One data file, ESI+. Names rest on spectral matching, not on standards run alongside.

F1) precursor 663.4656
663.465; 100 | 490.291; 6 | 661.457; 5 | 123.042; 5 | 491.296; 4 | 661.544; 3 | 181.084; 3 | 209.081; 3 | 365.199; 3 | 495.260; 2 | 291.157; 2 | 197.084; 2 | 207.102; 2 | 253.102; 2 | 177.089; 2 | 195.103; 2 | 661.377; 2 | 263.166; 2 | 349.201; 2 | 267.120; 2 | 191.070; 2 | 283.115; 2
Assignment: Not annotated. Retention time: 10.5 min.

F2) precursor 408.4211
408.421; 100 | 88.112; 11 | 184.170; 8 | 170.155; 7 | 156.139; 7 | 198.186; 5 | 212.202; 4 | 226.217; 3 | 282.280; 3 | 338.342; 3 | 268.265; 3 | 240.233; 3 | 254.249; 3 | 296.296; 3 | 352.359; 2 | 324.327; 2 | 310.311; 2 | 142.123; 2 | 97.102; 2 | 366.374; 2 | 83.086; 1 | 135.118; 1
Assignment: Lipid *NCCCCC with * = one 22:1 acyl chain (C27H53NO, [M+H]+), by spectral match. Double-bond position and branching are not determined. Retention time: 10.7 min.
Assigned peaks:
  408.421 C27H54NO+ (precursor)
  366.374 C24H48NO+ loss of C3H6
  352.359 C23H46NO+ loss of C4H8
  338.342 C22H44NO+ loss of C5H10
  324.327 C21H42NO+ loss of C6H12
  310.311 C20H40NO+ loss of C7H14
  296.296 C19H38NO+
  282.280 C18H36NO+
  268.265 C17H34NO+
  254.249 C16H32NO+
  240.233 C15H30NO+
  226.217 C14H28NO+
  212.202 C13H26NO+
  198.186 C12H24NO+
  184.170 C11H22NO+
  170.155 C10H20NO+
  156.139 C9H18NO+
  142.123 C8H16NO+
  135.118 C10H15+
  97.102 C7H13+
  88.112 C5H14N+
  83.086 C6H11+

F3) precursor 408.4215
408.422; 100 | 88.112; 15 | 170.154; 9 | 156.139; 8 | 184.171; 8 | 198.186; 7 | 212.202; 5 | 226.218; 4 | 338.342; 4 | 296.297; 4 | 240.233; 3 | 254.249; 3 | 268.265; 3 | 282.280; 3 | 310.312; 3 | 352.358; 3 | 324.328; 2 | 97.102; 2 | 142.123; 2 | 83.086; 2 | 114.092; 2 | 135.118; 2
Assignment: C27H53NO, seen as [M+H]+: *NCCCCC with * = one 22:1 acyl chain. Double-bond position and branching are not determined. Retention time: 10.8 min.
Assigned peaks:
  408.422 C27H54NO+ (precursor)
  352.358 C23H46NO+ loss of C4H8
  338.342 C22H44NO+ loss of C5H10
  324.328 C21H42NO+ loss of C6H12
  310.312 C20H40NO+ loss of C7H14
  296.297 C19H38NO+
  282.280 C18H36NO+
  268.265 C17H34NO+
  254.249 C16H32NO+
  240.233 C15H30NO+
  226.218 C14H28NO+
  212.202 C13H26NO+
  198.186 C12H24NO+
  184.171 C11H22NO+
  170.154 C10H20NO+
  156.139 C9H18NO+
  142.123 C8H16NO+
  135.118 C10H15+
  114.092 C6H12NO+
  97.102 C7H13+
  88.112 C5H14N+
  83.086 C6H11+

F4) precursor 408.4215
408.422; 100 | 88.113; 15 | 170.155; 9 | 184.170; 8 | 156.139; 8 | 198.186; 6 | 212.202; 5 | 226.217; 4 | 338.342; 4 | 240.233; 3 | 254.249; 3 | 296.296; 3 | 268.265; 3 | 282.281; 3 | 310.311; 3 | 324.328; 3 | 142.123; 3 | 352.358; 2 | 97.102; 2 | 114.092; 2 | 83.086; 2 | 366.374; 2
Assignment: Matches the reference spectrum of *NCCCCC with * = one 22:1 acyl chain: C27H53NO, ion [M+H]+. The chain is known only by its carbons and double bonds. Retention time: 10.8 min.
Assigned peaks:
  408.422 C27H54NO+ (precursor)
  366.374 C24H48NO+ loss of C3H6
  352.358 C23H46NO+ loss of C4H8
  338.342 C22H44NO+ loss of C5H10
  324.328 C21H42NO+ loss of C6H12
  310.311 C20H40NO+ loss of C7H14
  296.296 C19H38NO+
  282.281 C18H36NO+
  268.265 C17H34NO+
  254.249 C16H32NO+
  240.233 C15H30NO+
  226.217 C14H28NO+
  212.202 C13H26NO+
  198.186 C12H24NO+
  184.170 C11H22NO+
  170.155 C10H20NO+
  156.139 C9H18NO+
  142.123 C8H16NO+
  114.092 C6H12NO+
  97.102 C7H13+
  88.113 C5H14N+
  83.086 C6H11+

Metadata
Instrument: maXis
Method: LC-MS/MS positive mode, maXis Q-ToF
Material: synthetic N-acyl amide mixture from C22:1 fatty acid
Run type: standard
Title: Synthetic mixtures of acyl amides
Keywords: acyl amides, lipid
